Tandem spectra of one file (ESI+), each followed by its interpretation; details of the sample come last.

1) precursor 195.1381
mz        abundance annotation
55.0550   4         C4H7+
57.0708   9         C4H9+
67.0550   6         C5H7+
69.0706   5         C5H9+
81.0705   11        C6H9+
83.0860   5         C6H11+
85.0656   5         C5H9O+
87.0447   15        C4H7O2+
89.0603   8
93.0704   10        C7H9+
95.0858   23        C7H11+
99.0444   8         C5H7O2+ (C7H12 lost)
99.1141   4
101.0600  7         C5H9O2+ (C7H10 lost)
107.0860  19        C8H11+ (C4H8O2 lost)
109.1015  49        C8H13+ (C4H6O2 lost)
119.0860  9         C9H11+ (C3H8O2 lost)
121.1015  19        C9H13+ (C3H6O2 lost)
123.0803  7         C8H11O+ (C4H8O lost)
125.0601  5         C7H9O2+ (C5H10 lost)
125.0967  5         C8H13O+ (C4H6O lost)
135.0809  5         C9H11O+ (C3H8O lost)
135.1170  13        C10H15+ (C2H4O2 lost)
136.0479  5
137.0962  7         C9H13O+ (C3H6O lost)
139.0757  10        C8H11O2+ (C4H8 lost)
149.0961  6         C10H13O+ (C2H6O lost)
149.1326  21        C11H17+ (CH2O2 lost)
153.0913  5         C9H13O2+ (C3H6 lost)
159.1171  13        C12H15+ (2 H2O lost)
167.1435  5         C11H19O+ (CO lost)
177.1278  20        C12H17O+ (H2O lost)
177.1641  12
195.1379  100       C12H19O2+ precursor
ID: Ion formula C12H19O2+; adduct and structure open. Estimated probability 1.00. Elutes at 8.1 min.

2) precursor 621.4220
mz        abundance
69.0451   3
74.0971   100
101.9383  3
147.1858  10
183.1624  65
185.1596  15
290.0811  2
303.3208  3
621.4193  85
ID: No annotation. Elutes at 8.4 min.

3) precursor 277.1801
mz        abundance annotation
57.0706   18        C4H9+
79.0548   1
90.9957   1
107.0861  1
151.1119  1
177.1269  2
179.1067  17        C11H15O2+ (C6H10O lost)
219.1381  4         C14H19O2+ (C3H6O lost)
233.1889  1
235.1300  2
235.1694  100       C15H23O2+ (C2H2O lost)
277.1801  50        C17H25O3+ precursor
ID: Ion formula C17H25O3+; adduct and structure open. Estimated probability 0.99. Elutes at 8.4 min.

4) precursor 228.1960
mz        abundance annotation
55.0549   21        C4H7+
57.0706   3
67.0549   36        C5H7+
69.0705   22        C5H9+
71.0497   4
79.0549   4
81.0705   47        C6H9+
83.0861   40        C6H11+
85.0653   6         C5H9O+
91.0547   4         C7H7+
93.0704   10        C7H9+
95.0860   100       C7H11+
97.0653   6         C6H9O+
97.1017   22        C7H13+
99.0808   3
105.0702  4         C8H9+
107.0859  6         C8H11+
109.1015  57        C8H13+
111.0808  7         C7H11O+
111.1173  3
119.0858  11        C9H11+
121.1012  4
123.0807  3
123.1171  8         C9H15+
129.0913  2
133.1013  14        C10H13+ (C3H13NO2 lost)
135.1171  4
137.0962  6
147.1170  7         C11H15+ (C2H11NO2 lost)
149.1326  4         C11H17+ (C2H9NO2 lost)
151.1482  7         C11H19+ (C2H7NO2 lost)
175.1483  33        C13H19+ (2 H2O + NH3 lost)
193.1589  12        C13H21O+ (H2O + NH3 lost)
210.1853  5         C13H24NO+ (H2O lost)
211.1694  3
228.1960  4         C13H26NO2+ precursor
ID: Ion formula C13H26NO2+; adduct and structure open. Class: Fatty Acyls. Estimated probability 1.00. Elutes at 7.5 min.

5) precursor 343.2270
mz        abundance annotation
55.0550   8         C4H7+
69.0705   14        C5H9+
73.0654   16        C4H9O+
81.0705   7         C6H9+
95.0164   6
95.0861   16        C7H11+
115.0756  12        C6H11O2+
129.0704  6         C10H9+
131.0855  8         C10H11+
143.0857  12        C11H11+
155.0857  15        C12H11+
157.1015  10        C12H13+
159.1166  7         C12H15+
169.1012  100       C13H13+
177.1276  37        C12H17O+
183.1170  20        C14H15+
185.1330  10        C14H17+
195.1169  6         C15H15+
197.1326  7         C15H17+
201.1278  11        C14H17O+
203.1430  12        C14H19O+
211.1482  6         C16H19+
215.1434  8         C15H19O+
217.1586  11        C15H21O+
223.1484  20        C17H19+
225.1638  89        C17H21+
227.1434  7         C16H19O+
235.1476  7
237.1641  7         C18H21+
241.1589  25        C17H21O+
253.1586  10        C18H21O+ (C4H10O2 lost)
279.2108  25        C21H27+ (CH2O2 + H2O lost)
297.2212  97
308.2954  5
325.2164  16        C22H29O2+ (H2O lost)
343.2305  6         C22H31O3+ precursor
ID: Ion formula C22H31O3+; adduct and structure open. Estimated probability 1.00. Elutes at 7.5 min.

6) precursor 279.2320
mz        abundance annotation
55.0186   11        C3H3O+
55.0549   14        C4H7+
57.0705   36        C4H9+
67.0549   73        C5H7+
69.0706   25        C5H9+
71.0862   9         C5H11+
79.0548   11        C6H7+
81.0705   100       C6H9+
83.0496   9         C5H7O+
83.0860   16        C6H11+
85.1019   37        C6H13+
91.0546   15        C7H7+
93.0704   35        C7H9+
95.0860   85        C7H11+
97.0650   9         C6H9O+
105.0703  11        C8H9+
107.0857  24        C8H11+
109.1015  41        C8H13+
113.0966  45        C7H13O+
121.1016  28        C9H13+
123.1173  27        C9H15+
127.1119  12        C8H15O+
131.0858  8         C10H11+
133.1010  28        C10H13+
135.1168  16        C10H15+
149.0961  8         C10H13O+
149.1320  11        C11H17+
156.0106  10
201.0467  29
204.0443  10
218.7632  9
218.7872  11
219.0571  62
234.1355  9
261.2212  16        C18H29O+ (H2O lost)
279.2319  40        C18H31O2+ precursor
ID: Ion formula C18H31O2+; adduct and structure open. Estimated probability 1.00. Elutes at 8.3 min.

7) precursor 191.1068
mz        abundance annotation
80.9457   4
81.0701   2
91.0550   1
93.0701   2
95.0855   1
98.9558   2
105.0701  4
107.0857  4
107.9056  2
109.0651  8         C7H9O+ (C5H6O lost)
116.9664  13
117.0703  3
121.0640  1
121.1010  3
123.0806  2
126.9502  2
130.0778  2
131.0856  3
133.1011  2
135.1170  2
139.9823  22
144.9608  2
145.1013  29        C11H13+ (CH2O2 lost)
149.0966  9         C10H13O+ (C2H2O lost)
149.1332  2
154.9689  5
158.0726  1
167.9770  27
168.0568  2
169.1638  1
173.0963  100       C12H13O+ (H2O lost)
173.1316  7
191.1067  28        C12H15O2+ precursor
ID: Ion formula C12H15O2+; adduct and structure open. Estimated probability 1.00. Elutes at 8.2 min.
Structure candidates for C12H14O2 [M+H]+, most likely first: 0.14 Ligustilide, CCCC=C1OC(=O)C2=C1CCC=C2; 0.86 none of these

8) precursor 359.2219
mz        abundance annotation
59.0499   3
73.0653   1
81.0704   1
95.0860   1
107.0859  33        C8H11+
121.1014  1
147.1167  2
149.0960  1
162.0677  3
163.0754  2
165.1275  18        C11H17O+
175.1119  1
185.0970  1
193.0860  100       C11H13O3+
193.1208  3
199.1130  1
211.1121  3
217.1228  4         C14H17O2+
231.1381  2
241.1576  3
245.1535  1
251.1432  1
265.1586  1
269.1536  1
281.1913  1
283.1693  8         C19H23O2+ (C3H8O2 lost)
313.2153  4
323.2007  2
341.2115  5         C22H29O3+ (H2O lost)
359.2214  11        C22H31O4+ precursor
ID: Ion formula C22H31O4+; adduct and structure open. Estimated probability 1.00. Elutes at 7.9 min.

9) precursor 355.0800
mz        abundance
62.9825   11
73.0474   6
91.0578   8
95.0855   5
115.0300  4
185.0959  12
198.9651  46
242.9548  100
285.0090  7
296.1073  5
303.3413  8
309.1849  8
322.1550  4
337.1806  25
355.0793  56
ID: No confident match or formula. Elutes at 7.7 min.

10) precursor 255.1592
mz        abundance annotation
57.0706   19        C4H9+
59.0498   2
69.0704   1
81.0705   1
83.0862   5         C6H11+
95.0860   7         C7H11+
107.0860  4
109.0652  1
109.1016  25        C8H13+
111.0808  5         C7H11O+
119.0855  1
121.1013  1
123.0810  3
123.1167  3
125.0965  6         C8H13O+
133.1012  1
135.0806  6         C9H11O+
135.1169  2
137.0963  10        C9H13O+
139.0755  18        C8H11O2+
149.1326  16        C11H17+
151.1118  3
151.1483  19        C11H19+
153.0912  4
167.1433  13        C11H19O+ (C3H4O3 lost)
173.1333  1
175.1483  3
177.1277  2
191.1433  7         C13H19O+ (CH2O2 + H2O lost)
193.1589  6         C13H21O+ (CH2O3 lost)
195.1382  100       C12H19O2+ (C2H4O2 lost)
199.0963  2
216.7961  2
216.8234  2
237.1476  1
255.1574  3         C14H23O4+ precursor
ID: Ion formula C14H23O4+; adduct and structure open. Estimated probability 0.99. Elutes at 7.7 min.

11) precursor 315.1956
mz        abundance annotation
57.0705   4
67.0548   4
81.0702   4
83.0860   3
95.0856   5
106.0655  4
107.0858  3
109.1014  5
119.0853  3
121.1013  3
131.0856  5         C10H11+
133.1014  3
145.0650  4         C10H9O+
145.1015  3
147.0804  12        C10H11O+
150.0550  4
159.1169  3
161.0966  3
171.0806  5         C12H11O+
171.1171  5
173.0955  2
173.1327  2         C13H17+
175.1106  4
185.1328  4
187.1118  100       C13H15O+
199.1118  9         C14H15O+
209.1326  3         C16H17+
213.1274  13        C15H17O+
227.1434  9         C16H19O+ (C4H8O2 lost)
241.1948  7
251.1794  6         C19H23+ (CH2O2 + H2O lost)
254.1652  4
269.1903  24        C19H25O+ (CH2O2 lost)
273.1484  3         C17H21O3+ (C3H6 lost)
287.2006  13
315.1955  42        C20H27O3+ precursor
ID: Formula C20H26O3, ion [M+H]+. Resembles 1,4a-dimethyl-9-oxo-7-propan-2-yl-3,4,10,10a-tetrahydro-2H-phenanthrene-1-carboxylic acid (CC(C)c1ccc2c(c1)C(=O)CC1C(C)(C(=O)O)CCCC21C) but not peak for peak; possibly an isomer. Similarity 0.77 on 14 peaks. Elutes at 8.3 min.

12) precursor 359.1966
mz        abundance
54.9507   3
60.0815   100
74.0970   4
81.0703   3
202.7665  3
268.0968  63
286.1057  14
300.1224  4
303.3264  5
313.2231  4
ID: No confident match or formula. Elutes at 8.1 min.

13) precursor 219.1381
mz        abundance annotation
57.0705   7         C4H9+
81.0703   4         C6H9+
93.0705   3         C7H9+
95.0493   3         C6H7O+
95.0854   2         C7H11+
105.0701  3         C8H9+
107.0858  5         C8H11+
109.0651  4         C7H9O+
109.1013  2         C8H13+
119.0859  5         C9H11+
121.0651  3         C8H9O+ (C6H10O lost)
121.1013  4         C9H13+ (C5H6O2 lost)
131.0856  3         C10H11+ (C4H8O2 lost)
133.1010  2         C10H13+ (C4H6O2 lost)
135.0808  4         C9H11O+ (C5H8O lost)
135.1172  3         C10H15+ (C4H4O2 lost)
137.0597  4         C8H9O2+ (C6H10 lost)
141.0010  2
145.1013  5         C11H13+ (C3H6O2 lost)
147.1174  2         C11H15+ (C3H4O2 lost)
149.0585  2
149.0958  2         C10H13O+ (C4H6O lost)
158.1088  2
159.1164  2         C12H15+ (C2H4O2 lost)
161.1316  2
163.0753  25        C10H11O2+ (C4H8 lost)
163.1478  2         C12H19+ (C2O2 lost)
172.9923  2
173.0958  2         C12H13O+ (C2H6O lost)
173.1325  5         C13H17+ (CH2O2 lost)
177.0910  4         C11H13O2+ (C3H6 lost)
177.1276  4         C12H17O+ (C2H2O lost)
191.1429  5         C13H19O+ (CO lost)
201.1266  2
203.1430  5
219.1380  100       C14H19O2+ precursor
ID: Ion formula C14H19O2+; adduct and structure open. Estimated probability 1.00. Elutes at 8.1 min.

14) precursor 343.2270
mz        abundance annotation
55.0549   7         C4H7+
69.0705   14        C5H9+
73.0654   16        C4H9O+
81.0705   10        C6H9+
95.0164   10
95.0860   20        C7H11+
115.0757  15        C6H11O2+
131.0856  7         C10H11+
143.0854  13        C11H11+
155.0857  15        C12H11+
157.1013  10        C12H13+
159.1166  6         C12H15+
169.1012  100       C13H13+
171.1166  6         C13H15+
177.1275  33        C12H17O+
183.1168  21        C14H15+
185.1326  10        C14H17+
195.1169  5         C15H15+
197.1326  8         C15H17+
201.1275  12        C14H17O+
203.1437  11        C14H19O+
209.1329  5         C16H17+
215.1427  8         C15H19O+
217.1585  11        C15H21O+
223.1480  19        C17H19+
225.1637  83        C17H21+
227.1436  8         C16H19O+
235.1482  7
237.1636  7         C18H21+
241.1588  21        C17H21O+
253.1601  9         C18H21O+ (C4H10O2 lost)
279.2103  23
297.2210  95
307.2053  7
325.2166  17        C22H29O2+ (H2O lost)
343.2266  7         C22H31O3+ precursor
ID: Ion formula C22H31O3+; adduct and structure open. Estimated probability 1.00. Elutes at 8.3 min.

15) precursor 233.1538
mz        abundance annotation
58.9372   3
80.9486   4
95.0851   3
106.9500  3
135.0808  4
151.0754  100       C9H11O2+ (C6H10 lost)
163.1122  3
165.0911  36        C10H13O2+ (C5H8 lost)
191.1065  56        C12H15O2+ (C3H6 lost)
233.1532  45        C15H21O2+ precursor
ID: Ion formula C15H21O2+; adduct and structure open. Estimated probability 0.99. Elutes at 8.5 min.
Structure candidates for C15H22O3 [M+H-H2O]+, most likely first: 0.05 Cc1c(O)ccc2c1C(C)CCC(C(C)(C)O)O2; 0.04 2-(3-hydroxypropyl)-2,5,8-trimethyl-3,4-dihydrochromen-6-ol, Cc1cc(O)c(C)c2c1OC(C)(CCCO)CC2; 0.04 Heliannuol D, Cc1cc2c(cc1O)C(C)CCC(C(C)(C)O)O2; 0.87 none of these

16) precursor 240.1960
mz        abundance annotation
55.0550   10        C4H7+
56.0502   6
57.0343   6         C3H5O+
57.0707   8         C4H9+
67.0549   33        C5H7+
69.0707   13        C5H9+
79.0548   12        C6H7+
81.0704   57        C6H9+
83.0498   3
83.0862   13        C6H11+
93.0704   19        C7H9+
95.0860   100       C7H11+
97.0653   4         C6H9O+
97.1015   9         C7H13+
105.0703  3
107.0858  16        C8H11+
109.0655  3
109.1015  22        C8H13+
111.0814  4
119.0860  5         C9H11+
121.1014  32        C9H13+
123.0808  3
128.0711  4
131.0860  6         C10H11+
135.1169  13        C10H15+
145.1013  7         C11H13+ (C3H13NO2 lost)
149.1326  4
163.1484  3
175.1489  3
177.1640  9         C13H21+ (CH5NO2 lost)
184.1335  7         C10H18NO2+ (C4H8 lost)
187.1481  11        C14H19+ (2 H2O + NH3 lost)
205.1590  3
222.1864  3
223.1695  9         C14H23O2+ (NH3 lost)
240.1965  15        C14H26NO2+ precursor
ID: Ion formula C14H26NO2+; adduct and structure open. Estimated probability 0.99. Elutes at 7.8 min.

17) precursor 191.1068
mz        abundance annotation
80.9456   7
93.0706   3
95.0862   3
98.9566   4
105.0705  6         C8H9+ (C4H6O2 lost)
107.0859  4         C8H11+ (C4H4O2 lost)
107.9068  3
109.0652  9         C7H9O+ (C5H6O lost)
116.9666  20
117.0701  5         C9H9+ (C3H6O2 lost)
121.1017  4
130.0783  3
131.0861  3
135.1167  2
139.1341  2
139.9823  34
144.9613  5
145.1010  28        C11H13+ (CH2O2 lost)
147.1170  2
149.0966  4
154.9700  7
167.9483  2
167.9772  43
168.0562  4
173.0963  100       C12H13O+ (H2O lost)
173.1325  6
191.1065  49        C12H15O2+ precursor
ID: Ion formula C12H15O2+; adduct and structure open. Estimated probability 1.00. Elutes at 8.5 min.
Structure candidates for C12H14O2 [M+H]+, most likely first: 0.14 Ligustilide, CCCC=C1OC(=O)C2=C1CCC=C2; 0.86 none of these

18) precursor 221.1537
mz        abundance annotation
67.0550   5         C5H7+
69.0706   5         C5H9+
71.0134   28        C3H3O2+
73.0477   11
81.0707   7         C6H9+
91.0580   13
95.0859   16        C7H11+
105.0702  4         C8H9+
107.0864  5         C8H11+
109.0653  5         C7H9O+
109.1014  20        C8H13+
111.0811  5         C7H11O+
113.0599  71        C6H9O2+
119.0864  6         C9H11+
121.1015  5         C9H13+
133.1015  4         C10H13+ (C4H8O2 lost)
135.1170  7         C10H15+ (C4H6O2 lost)
137.0598  4         C8H9O2+ (C6H12 lost)
137.0966  4         C9H13O+ (C5H8O lost)
147.1174  6         C11H15+ (C3H6O2 lost)
151.1483  6         C11H19+ (C3H2O2 lost)
159.1173  4         C12H15+ (C2H6O2 lost)
161.1331  10        C12H17+ (C2H4O2 lost)
165.0918  5         C10H13O2+ (C4H8 lost)
175.1480  13        C13H19+ (CH2O2 lost)
203.1433  13        C14H19O+ (H2O lost)
221.1535  100       C14H21O2+ precursor
ID: Ion formula C14H21O2+; adduct and structure open. Estimated probability 1.00. Elutes at 8.3 min.

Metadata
Mass spectrometer: Q Exactive HF
Preparation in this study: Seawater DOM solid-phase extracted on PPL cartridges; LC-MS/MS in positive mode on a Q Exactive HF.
This injection: run type: pooled QC; method: LC-MS/MS positive mode, Q Exactive HF
Data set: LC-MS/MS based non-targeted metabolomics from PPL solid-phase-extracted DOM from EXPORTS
Keywords: DOM, LC-MS/MS
